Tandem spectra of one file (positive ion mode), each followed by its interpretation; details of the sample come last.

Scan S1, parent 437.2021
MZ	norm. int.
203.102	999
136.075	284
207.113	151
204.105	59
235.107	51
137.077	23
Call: Likely formula C20H28N4O7 ([M+H]+, ion C20H29N4O7+). Estimated probability 0.95. Eluted at 0.6 min.
Candidates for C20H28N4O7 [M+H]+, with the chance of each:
  0.21 CC(N)C(=O)NC(Cc1ccc(O)cc1)C(=O)N1CCCC1C(=O)NC(CO)C(=O)O (in silico)
  0.79 something else
Annotated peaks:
  136.075 C8H10NO+
  203.102 C8H15N2O4+
  207.113 C11H15N2O2+
  235.107 C12H15N2O3+

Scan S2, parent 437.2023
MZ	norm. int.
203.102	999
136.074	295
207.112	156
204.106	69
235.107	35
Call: Likely formula C20H28N4O7 ([M+H]+, ion C20H29N4O7+). Estimated probability 0.95. Eluted at 0.6 min.
Candidates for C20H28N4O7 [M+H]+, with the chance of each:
  0.21 CC(N)C(=O)NC(Cc1ccc(O)cc1)C(=O)N1CCCC1C(=O)NC(CO)C(=O)O (in silico)
  0.79 something else
Annotated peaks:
  136.074 C8H10NO+
  203.102 C8H15N2O4+
  207.112 C11H15N2O2+

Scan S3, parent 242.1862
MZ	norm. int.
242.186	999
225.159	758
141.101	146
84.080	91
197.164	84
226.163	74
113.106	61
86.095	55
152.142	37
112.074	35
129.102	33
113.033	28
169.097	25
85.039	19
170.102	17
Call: Likely formula C12H23N3O2 ([M+H]+, ion C12H24N3O2+). Estimated probability 0.74. Eluted at 0.6 min.
Candidates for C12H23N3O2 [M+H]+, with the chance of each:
  0.40 3-(4-aminobutyl)-6-(2-methylpropyl)piperazine-2,5-dione, CC(C)CC1NC(=O)C(CCCCN)NC1=O
  0.10 3-(4-aminobutyl)-6-[(2S)-butan-2-yl]piperazine-2,5-dione, CCC(C)C1NC(=O)C(CCCCN)NC1=O (in silico)
  0.50 something else
Annotated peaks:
  84.080 C5H10N+
  86.095 C5H12N+
  112.074 C6H10NO+
  113.106 C6H13N2+
  129.102 C6H13N2O+
  141.101 C7H13N2O+
  152.142 C10H18N+ loss of C2H6N2O2
  197.164 C11H21N2O+ loss of CH3NO
  225.159 C12H21N2O2+ loss of NH3
  242.186 precursor

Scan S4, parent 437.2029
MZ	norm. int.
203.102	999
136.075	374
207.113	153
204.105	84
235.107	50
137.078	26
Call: Likely formula C20H28N4O7 ([M+H]+, ion C20H29N4O7+). Estimated probability 0.95. Eluted at 0.6 min.
Candidates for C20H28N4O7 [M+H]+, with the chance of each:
  0.21 CC(N)C(=O)NC(Cc1ccc(O)cc1)C(=O)N1CCCC1C(=O)NC(CO)C(=O)O (in silico)
  0.79 something else
Annotated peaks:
  136.075 C8H10NO+
  203.102 C8H15N2O4+
  207.113 C11H15N2O2+
  235.107 C12H15N2O3+

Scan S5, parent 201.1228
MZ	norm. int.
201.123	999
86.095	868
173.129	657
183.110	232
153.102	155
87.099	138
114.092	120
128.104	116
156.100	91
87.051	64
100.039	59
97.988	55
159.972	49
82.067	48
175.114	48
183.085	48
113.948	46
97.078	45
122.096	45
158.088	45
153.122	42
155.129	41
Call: Likely formula C9H16N2O3 ([M+H]+, ion C9H17N2O3+). Class: Carboxylic acids and derivatives. Estimated probability 0.91. Eluted at 0.6 min.
Candidates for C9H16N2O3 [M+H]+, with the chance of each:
  0.30 CC(C)CC1N=C(O)C(CO)N=C1O
  0.26 Cyclo-(Ile-Ser), CCC(C)C1NC(=O)C(CO)NC1=O
  0.44 something else
Annotated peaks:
  86.095 C5H12N+
  97.988 C3NO3+
  100.039 C4H6NO2+
  114.092 C6H12NO+ loss of C3H5NO2
  122.096 C8H12N+ loss of CH5NO3
  153.102 C8H13N2O+ loss of CH4O2
  156.100 C8H14NO2+ loss of CH3NO
  173.129 C8H17N2O2+ loss of CO
  201.123 precursor

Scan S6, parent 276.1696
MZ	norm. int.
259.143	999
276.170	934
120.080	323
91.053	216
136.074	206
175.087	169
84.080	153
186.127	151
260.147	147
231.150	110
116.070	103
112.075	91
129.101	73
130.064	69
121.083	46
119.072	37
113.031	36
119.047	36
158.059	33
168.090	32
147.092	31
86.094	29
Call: Ion formula C15H22N3O2+; adduct and structure open. Class: Carboxylic acids and derivatives. Estimated probability 1.00. Eluted at 0.6 min.
Candidates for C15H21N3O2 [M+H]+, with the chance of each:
  0.41 3-(4-aminobutyl)-6-benzylpiperazine-2,5-dione, NCCCCC1NC(=O)C(Cc2ccccc2)NC1=O
  0.59 something else
Annotated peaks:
  84.080 C5H10N+
  91.053 C7H7+
  112.075 C6H10NO+
  116.070 C5H10NO2+
  120.080 C8H10N+
  129.101 C6H13N2O+
  130.064 C9H8N+
  136.074 C8H10NO+
  175.087 C10H11N2O+
  186.127 C13H16N+ loss of C2H6N2O2
  231.150 C14H19N2O+ loss of CH3NO
  259.143 C15H19N2O2+ loss of NH3
  276.170 precursor

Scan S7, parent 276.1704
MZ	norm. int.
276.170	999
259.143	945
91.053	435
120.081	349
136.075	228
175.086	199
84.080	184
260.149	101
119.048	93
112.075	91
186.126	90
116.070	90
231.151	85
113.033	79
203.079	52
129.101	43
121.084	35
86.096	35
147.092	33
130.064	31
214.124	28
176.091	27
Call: Ion formula C15H22N3O2+; adduct and structure open. Class: Carboxylic acids and derivatives. Estimated probability 1.00. Eluted at 0.7 min.
Candidates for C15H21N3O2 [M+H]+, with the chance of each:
  0.41 3-(4-aminobutyl)-6-benzylpiperazine-2,5-dione, NCCCCC1NC(=O)C(Cc2ccccc2)NC1=O
  0.59 something else
Annotated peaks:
  84.080 C5H10N+
  91.053 C7H7+
  112.075 C6H10NO+
  113.033 C4H5N2O2+
  116.070 C5H10NO2+
  119.048 C8H7O+
  120.081 C8H10N+
  129.101 C6H13N2O+
  136.075 C8H10NO+
  175.086 C10H11N2O+
  186.126 C13H16N+ loss of C2H6N2O2
  203.079 C11H11N2O2+ loss of C4H11N
  231.151 C14H19N2O+ loss of CH3NO
  259.143 C15H19N2O2+ loss of NH3
  276.170 precursor

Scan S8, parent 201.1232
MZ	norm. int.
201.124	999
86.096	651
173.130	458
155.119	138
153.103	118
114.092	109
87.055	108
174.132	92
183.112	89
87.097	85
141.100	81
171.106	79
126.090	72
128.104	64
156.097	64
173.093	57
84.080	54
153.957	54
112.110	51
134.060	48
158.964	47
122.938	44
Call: Likely formula C9H16N2O3 ([M+H]+, ion C9H17N2O3+). Class: Carboxylic acids and derivatives. Estimated probability 0.71. Eluted at 0.7 min.
Annotated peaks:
  84.080 C5H10N+
  86.096 C5H12N+
  87.055 C3H7N2O+
  114.092 C6H12NO+ loss of C3H5NO2
  126.090 C7H12NO+ loss of C2H5NO2
  134.060 C8H8NO+ loss of CH9NO2
  141.100 C7H13N2O+ loss of C2H4O2
  153.103 C8H13N2O+ loss of CH4O2
  155.119 C8H15N2O+ loss of CH2O2
  173.093 C7H13N2O3+ loss of C2H4
  173.130 C8H17N2O2+ loss of CO
  183.112 C9H15N2O2+ loss of H2O
  201.124 precursor

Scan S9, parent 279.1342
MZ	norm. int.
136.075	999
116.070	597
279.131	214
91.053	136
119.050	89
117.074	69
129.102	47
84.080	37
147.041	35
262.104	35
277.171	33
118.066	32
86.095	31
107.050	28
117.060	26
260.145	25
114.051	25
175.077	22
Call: Level 3: C14H18N2O4 | [M+H]+ | tyrosyl-proline or isomer | NC(Cc1ccc(O)cc1)C(=O)N1CCCC1C(=O)O. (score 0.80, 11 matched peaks). Eluted at 0.7 min.
Annotated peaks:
  84.080 C5H10N+
  86.095 C5H12N+
  91.053 C7H7+
  116.070 C5H10NO2+
  119.050 C8H7O+
  136.075 C8H10NO+
  147.041 C4H7N2O4+
  279.131 precursor

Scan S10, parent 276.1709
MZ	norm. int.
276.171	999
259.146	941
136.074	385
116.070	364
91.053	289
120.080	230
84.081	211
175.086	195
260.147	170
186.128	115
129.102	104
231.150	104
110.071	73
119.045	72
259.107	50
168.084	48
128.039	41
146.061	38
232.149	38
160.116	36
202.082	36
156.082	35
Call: Ion formula C15H22N3O2+; adduct and structure open. Class: Carboxylic acids and derivatives. Estimated probability 1.00. Eluted at 0.7 min.
Candidates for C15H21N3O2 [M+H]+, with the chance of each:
  0.41 3-(4-aminobutyl)-6-benzylpiperazine-2,5-dione, NCCCCC1NC(=O)C(Cc2ccccc2)NC1=O
  0.59 something else
Annotated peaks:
  84.081 C5H10N+
  91.053 C7H7+
  110.071 C5H8N3+
  116.070 C5H10NO2+
  120.080 C8H10N+
  129.102 C6H13N2O+
  136.074 C8H10NO+
  175.086 C10H11N2O+
  186.128 C13H16N+ loss of C2H6N2O2
  231.150 C14H19N2O+ loss of CH3NO
  259.146 C15H19N2O2+ loss of NH3
  276.171 precursor

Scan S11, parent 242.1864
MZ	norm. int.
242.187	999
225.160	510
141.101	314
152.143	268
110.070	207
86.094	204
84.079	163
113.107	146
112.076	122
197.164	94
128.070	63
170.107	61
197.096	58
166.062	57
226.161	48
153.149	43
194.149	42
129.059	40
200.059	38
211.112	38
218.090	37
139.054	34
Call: Ion formula probably C12H24N3O2+. Estimated probability 0.72. Eluted at 0.7 min.
Annotated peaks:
  84.079 C5H10N+
  110.070 C5H8N3+
  112.076 C6H10NO+
  113.107 C6H13N2+
  128.070 C6H10NO2+
  141.101 C7H13N2O+
  152.143 C10H18N+ loss of C2H6N2O2
  197.164 C11H21N2O+ loss of CH3NO
  225.160 C12H21N2O2+ loss of NH3
  242.187 precursor

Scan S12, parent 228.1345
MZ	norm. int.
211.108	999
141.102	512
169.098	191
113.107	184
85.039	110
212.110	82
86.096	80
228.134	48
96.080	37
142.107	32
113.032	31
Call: Likely formula C10H17N3O3 ([M+H]+, ion C10H18N3O3+). Class: Carboxylic acids and derivatives. Estimated probability 0.90. Eluted at 0.7 min.
Candidates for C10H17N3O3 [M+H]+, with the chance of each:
  0.39 Cordycedipeptide A, CCC(C)C1NC(=O)C(CC(N)=O)NC1=O
  0.20 CC(C)CC1NC(=O)C(CC(N)=O)NC1=O
  0.41 something else
Annotated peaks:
  85.039 C3H5N2O+
  86.096 C5H12N+
  113.107 C6H13N2+
  141.102 C7H13N2O+ loss of C3H5NO2
  169.098 C8H13N2O2+ loss of C2H5NO
  211.108 C10H15N2O3+ loss of NH3
  228.134 precursor

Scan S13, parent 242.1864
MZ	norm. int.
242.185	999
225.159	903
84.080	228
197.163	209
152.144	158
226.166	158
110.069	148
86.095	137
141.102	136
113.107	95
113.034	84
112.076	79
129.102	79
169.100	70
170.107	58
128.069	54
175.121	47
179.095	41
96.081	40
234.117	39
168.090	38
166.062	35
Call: Likely formula C12H23N3O2 ([M+H]+, ion C12H24N3O2+). Estimated probability 0.72. Eluted at 0.7 min.
Candidates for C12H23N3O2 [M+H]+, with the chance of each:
  0.40 3-(4-aminobutyl)-6-(2-methylpropyl)piperazine-2,5-dione, CC(C)CC1NC(=O)C(CCCCN)NC1=O
  0.10 3-(4-aminobutyl)-6-[(2S)-butan-2-yl]piperazine-2,5-dione, CCC(C)C1NC(=O)C(CCCCN)NC1=O (in silico)
  0.50 something else
Annotated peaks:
  84.080 C5H10N+
  86.095 C5H12N+
  96.081 C6H10N+
  112.076 C6H10NO+
  113.034 C4H5N2O2+
  113.107 C6H13N2+
  128.069 C6H10NO2+
  129.102 C6H13N2O+
  141.102 C7H13N2O+
  152.144 C10H18N+ loss of C2H6N2O2
  175.121 C11H15N2+ loss of CH9NO2
  197.163 C11H21N2O+ loss of CH3NO
  225.159 C12H21N2O2+ loss of NH3
  242.185 precursor

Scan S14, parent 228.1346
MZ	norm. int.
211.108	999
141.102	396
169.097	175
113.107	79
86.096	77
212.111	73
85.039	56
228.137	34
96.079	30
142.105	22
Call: Likely formula C10H17N3O3 ([M+H]+, ion C10H18N3O3+). Class: Carboxylic acids and derivatives. Estimated probability 0.89. Eluted at 0.7 min.
Candidates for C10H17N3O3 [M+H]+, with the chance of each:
  0.39 Cordycedipeptide A, CCC(C)C1NC(=O)C(CC(N)=O)NC1=O
  0.20 CC(C)CC1NC(=O)C(CC(N)=O)NC1=O
  0.41 something else
Annotated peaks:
  85.039 C3H5N2O+
  86.096 C5H12N+
  113.107 C6H13N2+
  141.102 C7H13N2O+ loss of C3H5NO2
  169.097 C8H13N2O2+ loss of C2H5NO
  211.108 C10H15N2O3+ loss of NH3

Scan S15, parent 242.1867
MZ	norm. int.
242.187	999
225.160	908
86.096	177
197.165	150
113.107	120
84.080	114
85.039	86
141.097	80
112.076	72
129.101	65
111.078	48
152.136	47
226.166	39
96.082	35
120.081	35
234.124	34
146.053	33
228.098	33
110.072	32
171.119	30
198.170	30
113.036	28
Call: Likely formula C12H23N3O2 ([M+H]+, ion C12H24N3O2+). Estimated probability 0.71. Eluted at 0.7 min.
Candidates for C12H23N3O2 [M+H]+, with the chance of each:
  0.40 3-(4-aminobutyl)-6-(2-methylpropyl)piperazine-2,5-dione, CC(C)CC1NC(=O)C(CCCCN)NC1=O
  0.10 3-(4-aminobutyl)-6-[(2S)-butan-2-yl]piperazine-2,5-dione, CCC(C)C1NC(=O)C(CCCCN)NC1=O (in silico)
  0.50 something else
Annotated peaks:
  84.080 C5H10N+
  85.039 C3H5N2O+
  86.096 C5H12N+
  112.076 C6H10NO+
  113.107 C6H13N2+
  129.101 C6H13N2O+
  197.165 C11H21N2O+ loss of CH3NO
  225.160 C12H21N2O2+ loss of NH3
  242.187 precursor

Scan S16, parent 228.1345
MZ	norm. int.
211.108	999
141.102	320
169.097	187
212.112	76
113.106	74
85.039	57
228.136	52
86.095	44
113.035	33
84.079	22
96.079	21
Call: Likely formula C10H17N3O3 ([M+H]+, ion C10H18N3O3+). Class: Carboxylic acids and derivatives. Estimated probability 0.90. Eluted at 0.7 min.
Candidates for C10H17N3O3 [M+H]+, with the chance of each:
  0.39 Cordycedipeptide A, CCC(C)C1NC(=O)C(CC(N)=O)NC1=O
  0.20 CC(C)CC1NC(=O)C(CC(N)=O)NC1=O
  0.41 something else
Annotated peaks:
  85.039 C3H5N2O+
  86.095 C5H12N+
  113.106 C6H13N2+
  141.102 C7H13N2O+ loss of C3H5NO2
  169.097 C8H13N2O2+ loss of C2H5NO
  211.108 C10H15N2O3+ loss of NH3
  228.136 precursor

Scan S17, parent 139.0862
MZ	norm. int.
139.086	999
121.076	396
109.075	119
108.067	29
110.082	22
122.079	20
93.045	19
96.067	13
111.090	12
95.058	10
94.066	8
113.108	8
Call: Likely formula C7H10N2O ([M+H]+, ion C7H11N2O+). Estimated probability 0.93. Eluted at 0.7 min.
Candidates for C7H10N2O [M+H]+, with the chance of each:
  0.24 2-(3-methylpyrazin-2-yl)ethanol, Cc1nccnc1CCO
  0.21 2-(6-methylpyrazin-2-yl)ethanol, Cc1cncc(CCO)n1
  0.05 2-(5-methylpyrazin-2-yl)ethanol, Cc1cnc(CCO)cn1
  0.03 3-(2-methyl-1H-imidazol-5-yl)prop-2-en-1-ol, Cc1ncc(C=CCO)[nH]1
  0.47 something else
Annotated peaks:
  93.045 C5H5N2+ loss of C2H6O
  109.075 C6H9N2+ loss of CH2O
  121.076 C7H9N2+ loss of H2O
  139.086 precursor

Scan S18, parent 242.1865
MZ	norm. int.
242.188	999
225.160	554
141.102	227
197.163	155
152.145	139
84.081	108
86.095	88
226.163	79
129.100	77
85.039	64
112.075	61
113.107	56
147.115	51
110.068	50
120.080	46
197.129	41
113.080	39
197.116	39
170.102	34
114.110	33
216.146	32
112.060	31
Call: Likely formula C12H23N3O2 ([M+H]+, ion C12H24N3O2+). Estimated probability 0.70. Eluted at 0.7 min.
Candidates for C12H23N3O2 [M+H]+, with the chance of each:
  0.40 3-(4-aminobutyl)-6-(2-methylpropyl)piperazine-2,5-dione, CC(C)CC1NC(=O)C(CCCCN)NC1=O
  0.10 3-(4-aminobutyl)-6-[(2S)-butan-2-yl]piperazine-2,5-dione, CCC(C)C1NC(=O)C(CCCCN)NC1=O (in silico)
  0.50 something else
Annotated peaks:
  84.081 C5H10N+
  85.039 C3H5N2O+
  86.095 C5H12N+
  112.075 C6H10NO+
  113.107 C6H13N2+
  120.080 C8H10N+
  141.102 C7H13N2O+
  147.115 C11H15+ loss of CH9N3O2
  197.129 C10H17N2O2+ loss of C2H7N
  197.163 C11H21N2O+ loss of CH3NO
  225.160 C12H21N2O2+ loss of NH3
  242.188 precursor

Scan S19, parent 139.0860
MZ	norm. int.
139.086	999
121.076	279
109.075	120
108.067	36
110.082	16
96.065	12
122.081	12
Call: Likely formula C7H10N2O ([M+H]+, ion C7H11N2O+). Estimated probability 0.93. Eluted at 0.7 min.
Candidates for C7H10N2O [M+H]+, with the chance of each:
  0.24 2-(3-methylpyrazin-2-yl)ethanol, Cc1nccnc1CCO
  0.21 2-(6-methylpyrazin-2-yl)ethanol, Cc1cncc(CCO)n1
  0.05 2-(5-methylpyrazin-2-yl)ethanol, Cc1cnc(CCO)cn1
  0.03 3-(2-methyl-1H-imidazol-5-yl)prop-2-en-1-ol, Cc1ncc(C=CCO)[nH]1
  0.47 something else
Annotated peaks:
  109.075 C6H9N2+ loss of CH2O
  121.076 C7H9N2+ loss of H2O
  139.086 precursor

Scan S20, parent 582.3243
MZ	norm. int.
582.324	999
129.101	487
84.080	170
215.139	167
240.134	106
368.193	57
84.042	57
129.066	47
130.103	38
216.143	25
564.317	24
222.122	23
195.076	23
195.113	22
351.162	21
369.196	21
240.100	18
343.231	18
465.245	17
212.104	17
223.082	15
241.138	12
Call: Likely formula C26H43N7O8 ([M+H]+, ion C26H44N7O8+). Class: Polypeptides. Estimated probability 0.99. Eluted at 0.7 min.
Annotated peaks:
  84.080 C5H10N+
  129.066 C5H9N2O2+
  129.101 C6H13N2O+
  195.076 C9H11N2O3+
  195.113 C10H15N2O2+
  215.139 C10H19N2O3+
  222.122 C11H16N3O2+
  240.134 C11H18N3O3+
  368.193 C16H26N5O5+
  564.317 C26H42N7O7+ loss of H2O
  582.324 precursor

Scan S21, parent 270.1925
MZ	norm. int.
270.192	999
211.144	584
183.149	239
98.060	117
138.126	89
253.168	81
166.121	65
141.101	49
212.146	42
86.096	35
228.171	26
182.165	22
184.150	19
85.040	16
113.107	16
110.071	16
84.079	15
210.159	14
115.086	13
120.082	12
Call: Likely formula C12H23N5O2 ([M+H]+, ion C12H24N5O2+). Class: Carboxylic acids and derivatives. Estimated probability 0.97. Eluted at 0.8 min.
Candidates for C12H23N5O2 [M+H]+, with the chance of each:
  0.44 cyclo(L-Leu-Arg), CC(C)CC1NC(=O)C(CCCNC(=N)N)NC1=O
  0.07 CCC(C)C1NC(=O)C(CCCNC(=N)N)NC1=O (in silico)
  0.49 something else
Annotated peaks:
  86.096 C5H12N+
  98.060 C5H8NO+
  138.126 C9H16N+
  141.101 C7H13N2O+
  183.149 C10H19N2O+ loss of C2H5N3O
  211.144 C11H19N2O2+ loss of CH5N3
  228.171 C11H22N3O2+ loss of CH2N2
  253.168 C12H21N4O2+ loss of NH3
  270.192 precursor

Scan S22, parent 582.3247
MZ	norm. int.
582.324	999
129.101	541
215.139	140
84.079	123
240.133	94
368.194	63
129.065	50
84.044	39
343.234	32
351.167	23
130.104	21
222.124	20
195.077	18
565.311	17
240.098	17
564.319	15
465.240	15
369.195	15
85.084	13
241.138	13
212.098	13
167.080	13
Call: Likely formula C26H43N7O8 ([M+H]+, ion C26H44N7O8+). Estimated probability 0.99. Eluted at 0.8 min.
Annotated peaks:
  84.044 C4H6NO+
  84.079 C5H10N+
  129.065 C5H9N2O2+
  129.101 C6H13N2O+
  215.139 C10H19N2O3+
  240.133 C11H18N3O3+
  351.167 C16H23N4O5+
  368.194 C16H26N5O5+
  582.324 precursor

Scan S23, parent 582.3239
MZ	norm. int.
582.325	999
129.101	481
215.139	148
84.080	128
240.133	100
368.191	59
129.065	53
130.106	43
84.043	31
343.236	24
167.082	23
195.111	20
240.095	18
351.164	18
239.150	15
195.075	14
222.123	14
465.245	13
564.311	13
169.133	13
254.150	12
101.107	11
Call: Likely formula C26H43N7O8 ([M+H]+, ion C26H44N7O8+). Class: Polypeptides. Estimated probability 0.99. Eluted at 0.8 min.
Annotated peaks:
  84.080 C5H10N+
  129.065 C5H9N2O2+
  129.101 C6H13N2O+
  167.082 C8H11N2O2+
  195.111 C10H15N2O2+
  215.139 C10H19N2O3+
  240.133 C11H18N3O3+
  582.325 precursor

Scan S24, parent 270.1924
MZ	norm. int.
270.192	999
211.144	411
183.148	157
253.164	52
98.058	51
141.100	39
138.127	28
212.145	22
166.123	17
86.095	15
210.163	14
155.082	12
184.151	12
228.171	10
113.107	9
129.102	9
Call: Likely formula C12H23N5O2 ([M+H]+, ion C12H24N5O2+). Class: Carboxylic acids and derivatives. Estimated probability 0.97. Eluted at 0.8 min.
Candidates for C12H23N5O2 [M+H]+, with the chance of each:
  0.44 cyclo(L-Leu-Arg), CC(C)CC1NC(=O)C(CCCNC(=N)N)NC1=O
  0.07 CCC(C)C1NC(=O)C(CCCNC(=N)N)NC1=O (in silico)
  0.49 something else
Annotated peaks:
  138.127 C9H16N+
  166.123 C10H16NO+
  183.148 C10H19N2O+ loss of C2H5N3O
  211.144 C11H19N2O2+ loss of CH5N3
  253.164 C12H21N4O2+ loss of NH3
  270.192 precursor

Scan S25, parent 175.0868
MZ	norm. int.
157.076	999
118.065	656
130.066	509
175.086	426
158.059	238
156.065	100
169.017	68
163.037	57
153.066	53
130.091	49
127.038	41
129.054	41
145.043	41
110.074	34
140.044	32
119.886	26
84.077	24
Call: Likely formula C10H10N2O ([M+H]+, ion C10H11N2O+). Estimated probability 0.99. Eluted at 0.8 min.
Candidates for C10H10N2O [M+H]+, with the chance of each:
  0.33 2-amino-1-(1H-indol-3-yl)ethanone, NCC(=O)c1c[nH]c2ccccc12
  0.67 something else
Annotated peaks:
  118.065 C8H8N+ loss of C2H3NO
  130.066 C9H8N+ loss of CH3NO
  157.076 C10H9N2+ loss of H2O
  158.059 C10H8NO+ loss of NH3
  175.086 precursor

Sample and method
Organism or sample type: Escherichia coli
MS platform: maXis 4G
Medium: tryptic soy broth
Material: culture supernatant
Extract: solid-phase extraction, methanol eluate
Title: AMG Bloom Attack
